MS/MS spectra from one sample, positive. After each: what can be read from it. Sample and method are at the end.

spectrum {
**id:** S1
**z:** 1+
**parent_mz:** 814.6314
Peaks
- m/z=60.0809; rel=2
- m/z=86.0963; rel=13; annotation=C5H12N+
- m/z=124.9997; rel=6; annotation=C2H6O4P+
- m/z=184.0732; rel=100
- m/z=185.0767; rel=3
}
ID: PC 38:2, C46H88NO8P, [M+H]+; phosphatidylcholine by its class-specific fragments. Sum composition; the individual chains are not resolved. CE 27.5.

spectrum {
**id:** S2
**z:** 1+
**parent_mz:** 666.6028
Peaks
- m/z=57.0702; rel=5; annotation=C4H9+
- m/z=67.0543; rel=11; annotation=C5H7+
- m/z=69.0699; rel=10; annotation=C5H9+
- m/z=74.0963; rel=7
- m/z=81.0698; rel=12; annotation=C6H9+
- m/z=83.0854; rel=8; annotation=C6H11+
- m/z=86.0962; rel=16
- m/z=95.0854; rel=12; annotation=C7H11+
- m/z=97.1012; rel=6; annotation=C7H13+
- m/z=102.1276; rel=23
- m/z=109.1010; rel=7; annotation=C8H13+
- m/z=121.1011; rel=7
- m/z=124.9997; rel=6
- m/z=135.1165; rel=5; annotation=C10H15+
- m/z=184.0732; rel=100
- m/z=185.0769; rel=6
- m/z=339.2887; rel=36; annotation=C21H39O3+
- m/z=367.3201; rel=29; annotation=C23H43O3+
}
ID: Precursor ion composition C41H80NO5+; no structure assigned. CE 27.5.

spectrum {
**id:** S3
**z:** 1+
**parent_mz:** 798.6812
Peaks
- m/z=81.0697; rel=2
- m/z=82.0650; rel=3
- m/z=86.0963; rel=5
- m/z=184.0732; rel=37
- m/z=250.2523; rel=5; annotation=C17H32N+
- m/z=252.2678; rel=7; annotation=C17H34N+
- m/z=264.2682; rel=100; annotation=C18H34N+
- m/z=265.2713; rel=7
- m/z=282.2792; rel=6; annotation=C18H36NO+
- m/z=354.3718; rel=2
- m/z=618.6168; rel=2
}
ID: HexCer 18:1;O2/23:0, C47H91NO8, [M+H]+; hexosylceramide by its class-specific fragments. CE 27.5.

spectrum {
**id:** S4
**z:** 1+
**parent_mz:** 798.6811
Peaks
- m/z=67.0542; rel=2
- m/z=82.0649; rel=2
- m/z=86.0962; rel=7
- m/z=95.0854; rel=2
- m/z=124.9998; rel=3
- m/z=184.0732; rel=42
- m/z=250.2526; rel=7; annotation=C17H32N+
- m/z=252.2682; rel=8; annotation=C17H34N+
- m/z=264.2683; rel=100; annotation=C18H34N+
- m/z=265.2713; rel=5
- m/z=282.2796; rel=7; annotation=C18H36NO+
}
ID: [M+H]+ of HexCer 18:1;O2/23:0, C47H91NO8 (rule-based lipid annotation). Double-bond positions are not determined. CE 27.5.

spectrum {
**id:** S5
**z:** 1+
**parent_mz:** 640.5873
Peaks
- m/z=57.0701; rel=16; annotation=C4H9+
- m/z=69.0699; rel=12; annotation=C5H9+
- m/z=71.0855; rel=13; annotation=C5H11+
- m/z=81.0698; rel=18; annotation=C6H9+
- m/z=83.0855; rel=13; annotation=C6H11+
- m/z=95.0854; rel=23; annotation=C7H11+
- m/z=97.1011; rel=14; annotation=C7H13+
- m/z=102.1276; rel=20
- m/z=109.1010; rel=12; annotation=C8H13+
- m/z=132.1382; rel=29
- m/z=313.2730; rel=19; annotation=C19H37O3+
- m/z=339.2889; rel=100; annotation=C21H39O3+
- m/z=341.3046; rel=98; annotation=C21H41O3+
- m/z=367.3200; rel=15; annotation=C23H43O3+
- m/z=411.3465; rel=30; annotation=C25H47O4+
- m/z=423.3098; rel=26
- m/z=451.3411; rel=20
- m/z=605.5483; rel=20; annotation=C39H73O4+ (loss of H2O + NH3)
}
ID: Ion formula C39H78NO5+; adduct and structure open. Likely class: Glycerolipids. Confidence 1.00. CE 27.5.

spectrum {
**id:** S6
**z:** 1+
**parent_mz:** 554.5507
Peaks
- m/z=57.0701; rel=13; annotation=C4H9+
- m/z=70.0651; rel=9
- m/z=71.0854; rel=10; annotation=C5H11+
- m/z=88.0756; rel=37
- m/z=184.0733; rel=8
- m/z=270.2787; rel=41; annotation=C17H36NO+
- m/z=283.2625; rel=41; annotation=C18H35O2+
- m/z=298.3100; rel=19; annotation=C19H40NO+
- m/z=311.2939; rel=79; annotation=C20H39O2+
- m/z=554.5500; rel=100; annotation=precursor
}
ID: Ion formula C35H72NO3+; adduct and structure open. Confidence 0.99. CE 27.5.

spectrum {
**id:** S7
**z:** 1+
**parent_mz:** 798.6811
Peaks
- m/z=82.0649; rel=3
- m/z=86.0963; rel=5
- m/z=184.0731; rel=41
- m/z=250.2525; rel=5; annotation=C17H32N+
- m/z=252.2684; rel=7; annotation=C17H34N+
- m/z=264.2682; rel=100; annotation=C18H34N+
- m/z=265.2719; rel=6
- m/z=282.2789; rel=6; annotation=C18H36NO+
- m/z=354.3710; rel=2
- m/z=618.6179; rel=2
}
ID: Head-group and chain ions give hexosylceramide: HexCer 18:1;O2/23:0, C47H91NO8, [M+H]+. Double-bond positions are not determined. CE 27.5.

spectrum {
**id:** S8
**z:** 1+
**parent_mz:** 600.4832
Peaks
- m/z=56.0497; rel=15
- m/z=57.0701; rel=8; annotation=C4H9+
- m/z=67.0543; rel=16; annotation=C5H7+
- m/z=69.0699; rel=4
- m/z=71.0856; rel=8; annotation=C5H11+
- m/z=81.0697; rel=11; annotation=C6H9+
- m/z=83.0854; rel=6; annotation=C6H11+
- m/z=85.1011; rel=5; annotation=C6H13+
- m/z=95.0854; rel=19; annotation=C7H11+
- m/z=109.1011; rel=25; annotation=C8H13+
- m/z=173.1167; rel=5; annotation=C9H17O3+
- m/z=252.2683; rel=100; annotation=C17H34N+
- m/z=253.2718; rel=5
- m/z=264.2674; rel=4; annotation=C18H34N+
- m/z=383.2786; rel=35; annotation=C22H39O5+
- m/z=384.2815; rel=4
- m/z=411.3085; rel=21
- m/z=411.3483; rel=15
}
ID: Ion formula C34H66NO7+; adduct and structure open. Likely class: Glycerolipids. Confidence 0.93. CE 27.5.

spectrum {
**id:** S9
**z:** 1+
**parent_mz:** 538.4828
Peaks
- m/z=67.0543; rel=2
- m/z=82.0650; rel=4
- m/z=252.2680; rel=11; annotation=C17H34N+
- m/z=264.2683; rel=100; annotation=C18H34N+
- m/z=265.2718; rel=9
- m/z=282.2784; rel=10; annotation=C18H36NO+
- m/z=502.4612; rel=2
- m/z=520.4704; rel=4
}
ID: Ion formula C33H64NO4+; adduct and structure open. Confidence 0.97. CE 27.5.

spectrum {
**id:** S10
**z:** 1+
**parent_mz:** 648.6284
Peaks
- m/z=82.0651; rel=3
- m/z=252.2686; rel=8; annotation=C17H34N+
- m/z=264.2682; rel=100; annotation=C18H34N+
- m/z=265.2717; rel=8
- m/z=282.2786; rel=9; annotation=C18H36NO+
}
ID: ceramide; Cer 18:1;O2/24:1; C42H81NO3; [M+H]+. CE 27.5.

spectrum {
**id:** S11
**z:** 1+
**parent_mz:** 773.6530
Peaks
- m/z=60.0810; rel=3
- m/z=86.0963; rel=12; annotation=C5H12N+
- m/z=124.9996; rel=5; annotation=C2H6O4P+
- m/z=184.0731; rel=100
- m/z=185.0768; rel=4
}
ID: Level 3: SM 39:1;O2 | C44H89N2O6P | [M+H]+. Only the total of carbons and double bonds is known. CE 27.5.

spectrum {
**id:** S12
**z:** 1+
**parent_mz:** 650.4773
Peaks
- m/z=60.0810; rel=4
- m/z=82.0650; rel=3
- m/z=86.0963; rel=17; annotation=C5H12N+
- m/z=93.0697; rel=2
- m/z=95.0855; rel=2
- m/z=124.9996; rel=8; annotation=C2H6O4P+
- m/z=184.0732; rel=100
- m/z=185.0768; rel=3
- m/z=197.0807; rel=7; annotation=C10H13O4+
- m/z=252.2685; rel=4
- m/z=253.2715; rel=6
- m/z=264.2682; rel=50; annotation=C18H34N+
- m/z=265.2715; rel=66
- m/z=266.2750; rel=21
- m/z=282.2784; rel=4; annotation=C18H36NO+
- m/z=283.2821; rel=6
- m/z=284.2849; rel=2
}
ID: Level 3: PC 26:0 | C34H68NO8P | [M+H]+. CE 27.5.

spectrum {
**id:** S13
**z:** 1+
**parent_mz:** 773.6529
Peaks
- m/z=60.0809; rel=3
- m/z=74.0962; rel=4; annotation=C4H12N+
- m/z=86.0963; rel=12; annotation=C5H12N+
- m/z=124.9997; rel=4; annotation=C2H6O4P+
- m/z=184.0731; rel=100
- m/z=185.0764; rel=4
}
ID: Fragments are those of a sphingomyelin. Mass fits SM 39:1;O2, C44H89N2O6P, as [M+H]+. CE 27.5.

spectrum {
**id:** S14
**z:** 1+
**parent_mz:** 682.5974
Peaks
- m/z=57.0701; rel=32; annotation=C4H9+
- m/z=59.0606; rel=43
- m/z=60.0558; rel=100
- m/z=67.0543; rel=27; annotation=C5H7+
- m/z=69.0699; rel=20; annotation=C5H9+
- m/z=71.0855; rel=32; annotation=C5H11+
- m/z=81.0698; rel=37; annotation=C6H9+
- m/z=85.1011; rel=17; annotation=C6H13+
- m/z=95.0854; rel=46; annotation=C7H11+
- m/z=109.1011; rel=33; annotation=C8H13+
- m/z=135.1167; rel=20; annotation=C10H15+
- m/z=184.0733; rel=47
- m/z=264.2684; rel=17; annotation=C18H34N+
- m/z=409.3309; rel=42; annotation=C25H45O4+
- m/z=437.3625; rel=76; annotation=C27H49O4+
- m/z=465.3948; rel=36
- m/z=467.4093; rel=31; annotation=C29H55O4+
- m/z=495.4402; rel=29; annotation=C31H59O4+
}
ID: Formula only (level 4): ion C41H80NO6+; adduct uncertain. CE 27.5.

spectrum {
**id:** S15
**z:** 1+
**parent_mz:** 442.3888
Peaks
- m/z=102.0548; rel=7; annotation=C4H8NO2+
- m/z=364.3557; rel=9
- m/z=424.3777; rel=100; annotation=C26H50NO3+ (loss of H2O)
- m/z=425.3810; rel=10
}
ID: Ion formula C26H52NO4+; adduct and structure open. Confidence 0.99. CE 27.5.

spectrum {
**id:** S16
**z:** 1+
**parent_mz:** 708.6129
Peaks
- m/z=57.0701; rel=34; annotation=C4H9+
- m/z=59.0606; rel=72
- m/z=60.0558; rel=40
- m/z=67.0543; rel=44; annotation=C5H7+
- m/z=69.0699; rel=23; annotation=C5H9+
- m/z=71.0855; rel=30; annotation=C5H11+
- m/z=81.0698; rel=51; annotation=C6H9+
- m/z=83.0854; rel=22; annotation=C6H11+
- m/z=93.0698; rel=26; annotation=C7H9+
- m/z=95.0854; rel=59; annotation=C7H11+
- m/z=109.1010; rel=51; annotation=C8H13+
- m/z=121.1010; rel=22
- m/z=184.0732; rel=100
- m/z=409.3314; rel=46; annotation=C25H45O4+
- m/z=411.3503; rel=35
- m/z=435.3474; rel=37; annotation=C27H47O4+
- m/z=439.3787; rel=27; annotation=C27H51O4+
- m/z=491.3724; rel=24
}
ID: Formula only (level 4): ion C43H82NO6+; adduct uncertain. CE 27.5.

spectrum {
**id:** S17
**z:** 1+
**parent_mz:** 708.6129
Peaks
- m/z=57.0701; rel=42; annotation=C4H9+
- m/z=59.0606; rel=66
- m/z=60.0558; rel=42
- m/z=67.0543; rel=51; annotation=C5H7+
- m/z=71.0854; rel=33; annotation=C5H11+
- m/z=81.0698; rel=64; annotation=C6H9+
- m/z=83.0854; rel=26; annotation=C6H11+
- m/z=93.0697; rel=29; annotation=C7H9+
- m/z=95.0854; rel=69; annotation=C7H11+
- m/z=107.0852; rel=20; annotation=C8H11+
- m/z=109.1011; rel=51; annotation=C8H13+
- m/z=184.0732; rel=100
- m/z=409.3307; rel=30; annotation=C25H45O4+
- m/z=411.3509; rel=40
- m/z=435.3467; rel=23; annotation=C27H47O4+
- m/z=439.3778; rel=39; annotation=C27H51O4+
- m/z=491.3698; rel=22
- m/z=521.4545; rel=22; annotation=C33H61O4+
}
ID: Level 4: C43H82NO6+. CE 27.5.

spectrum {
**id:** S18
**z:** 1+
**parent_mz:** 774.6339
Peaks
- m/z=59.0606; rel=5
- m/z=60.0809; rel=3
- m/z=86.0963; rel=12; annotation=C5H12N+
- m/z=124.9997; rel=5; annotation=C2H6O4P+
- m/z=184.0732; rel=100
- m/z=185.0766; rel=4
}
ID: Lipid: PC O-36:1 (C44H88NO7P, [M+H]+). CE 27.5.

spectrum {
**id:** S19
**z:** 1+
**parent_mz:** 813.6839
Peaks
- m/z=60.0809; rel=2
- m/z=86.0963; rel=11; annotation=C5H12N+
- m/z=124.9996; rel=5; annotation=C2H6O4P+
- m/z=184.0731; rel=100
- m/z=185.0766; rel=2
- m/z=264.2682; rel=5; annotation=C18H34N+
- m/z=265.2714; rel=4
}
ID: [M+H]+ of SM 42:2;O2, C47H93N2O6P (rule-based lipid annotation). CE 27.5.

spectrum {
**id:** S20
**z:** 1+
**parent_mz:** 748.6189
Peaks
- m/z=60.0810; rel=3
- m/z=86.0963; rel=13; annotation=C5H12N+
- m/z=102.1276; rel=2
- m/z=124.9995; rel=4
- m/z=184.0732; rel=100
- m/z=185.0768; rel=4
}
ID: [M+H]+ of PC O-34:0, C42H86NO7P (rule-based lipid annotation). CE 27.5.

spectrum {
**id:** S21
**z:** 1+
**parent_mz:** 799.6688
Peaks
- m/z=59.0606; rel=2
- m/z=60.0810; rel=2
- m/z=86.0963; rel=12; annotation=C5H12N+
- m/z=124.9998; rel=4; annotation=C2H6O4P+
- m/z=184.0732; rel=100
- m/z=185.0767; rel=3
}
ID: Lipid: SM 41:2;O2 (C46H91N2O6P, [M+H]+). CE 27.5.

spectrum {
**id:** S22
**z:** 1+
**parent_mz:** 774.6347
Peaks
- m/z=59.0606; rel=3
- m/z=60.0810; rel=3
- m/z=86.0963; rel=13; annotation=C5H12N+
- m/z=124.9997; rel=5; annotation=C2H6O4P+
- m/z=184.0732; rel=100
- m/z=185.0767; rel=3
}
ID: [M+H]+ of PC O-36:1, C44H88NO7P (rule-based lipid annotation). CE 27.5.

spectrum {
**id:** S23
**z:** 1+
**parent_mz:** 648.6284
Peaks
- m/z=60.0445; rel=2
- m/z=67.0542; rel=2
- m/z=81.0697; rel=3
- m/z=82.0651; rel=6; annotation=C5H8N+
- m/z=86.0962; rel=3
- m/z=95.0854; rel=3
- m/z=109.1010; rel=2
- m/z=184.0732; rel=16
- m/z=250.2525; rel=7; annotation=C17H32N+
- m/z=262.2526; rel=100; annotation=C18H32N+
- m/z=263.2566; rel=10
- m/z=264.2684; rel=14; annotation=C18H34N+
- m/z=280.2631; rel=8; annotation=C18H34NO+
- m/z=368.3891; rel=2
}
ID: C42H82NO3+; most likely C42H81NO3 as [M+H]+. No structure assigned. Confidence 0.95. CE 27.5.

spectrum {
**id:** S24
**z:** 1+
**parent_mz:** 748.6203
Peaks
- m/z=60.0810; rel=3
- m/z=86.0963; rel=12; annotation=C5H12N+
- m/z=124.9997; rel=5; annotation=C2H6O4P+
- m/z=184.0732; rel=100
- m/z=185.0769; rel=3
}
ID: Lipid: PC O-34:0 (C42H86NO7P, [M+H]+). CE 27.5.

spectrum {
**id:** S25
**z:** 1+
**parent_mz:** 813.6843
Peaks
- m/z=60.0809; rel=3
- m/z=86.0963; rel=12; annotation=C5H12N+
- m/z=124.9997; rel=5; annotation=C2H6O4P+
- m/z=184.0732; rel=100
- m/z=264.2682; rel=4; annotation=C18H34N+
- m/z=265.2716; rel=2
}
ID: Lipid: SM 42:2;O2 (C47H93N2O6P, [M+H]+). CE 27.5.

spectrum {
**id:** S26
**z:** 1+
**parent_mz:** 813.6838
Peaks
- m/z=60.0811; rel=3
- m/z=86.0963; rel=12; annotation=C5H12N+
- m/z=124.9997; rel=6; annotation=C2H6O4P+
- m/z=184.0732; rel=100
}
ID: Lipid: SM 42:2;O2 (C47H93N2O6P, [M+H]+). CE 27.5.

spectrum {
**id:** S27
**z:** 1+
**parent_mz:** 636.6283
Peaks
- m/z=60.0810; rel=3
- m/z=67.0543; rel=2
- m/z=81.0698; rel=3
- m/z=86.0963; rel=11
- m/z=95.0853; rel=3
- m/z=109.1011; rel=3
- m/z=124.9997; rel=4
- m/z=184.0732; rel=100
- m/z=185.0769; rel=4
- m/z=252.2682; rel=5; annotation=C17H34N+
- m/z=264.2682; rel=65; annotation=C18H34N+
- m/z=265.2718; rel=5
- m/z=282.2786; rel=5; annotation=C18H36NO+
}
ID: ceramide; Cer 18:1;O2/23:0; C41H81NO3; [M+H]+. CE 27.5.

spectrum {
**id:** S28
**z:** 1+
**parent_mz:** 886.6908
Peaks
- m/z=67.0543; rel=80; annotation=C5H7+
- m/z=71.0856; rel=32; annotation=C5H11+
- m/z=79.0541; rel=52; annotation=C6H7+
- m/z=81.0697; rel=87; annotation=C6H9+
- m/z=91.0540; rel=77; annotation=C7H7+
- m/z=93.0699; rel=59; annotation=C7H9+
- m/z=95.0854; rel=100; annotation=C7H11+
- m/z=105.0698; rel=47; annotation=C8H9+
- m/z=107.0854; rel=45; annotation=C8H11+
- m/z=109.1010; rel=51; annotation=C8H13+
- m/z=117.0698; rel=49; annotation=C9H9+
- m/z=119.0855; rel=55; annotation=C9H11+
- m/z=121.1010; rel=41
- m/z=131.0854; rel=57; annotation=C10H11+
- m/z=133.1010; rel=40; annotation=C10H13+
- m/z=145.1009; rel=39; annotation=C11H13+
- m/z=159.1168; rel=37; annotation=C12H15+
- m/z=257.2104; rel=31; annotation=C15H29O3+
}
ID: Ion formula C57H92NO6+; adduct and structure open. Likely class: Glycerolipids. Confidence 0.99. CE 27.5.

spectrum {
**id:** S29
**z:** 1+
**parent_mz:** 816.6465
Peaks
- m/z=60.0810; rel=3
- m/z=86.0963; rel=14; annotation=C5H12N+
- m/z=87.0996; rel=2
- m/z=124.9997; rel=6; annotation=C2H6O4P+
- m/z=184.0732; rel=100
- m/z=185.0768; rel=22
- m/z=186.0776; rel=14
}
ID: Level 3: PC 38:1 | C46H90NO8P | [M+H]+. CE 27.5.
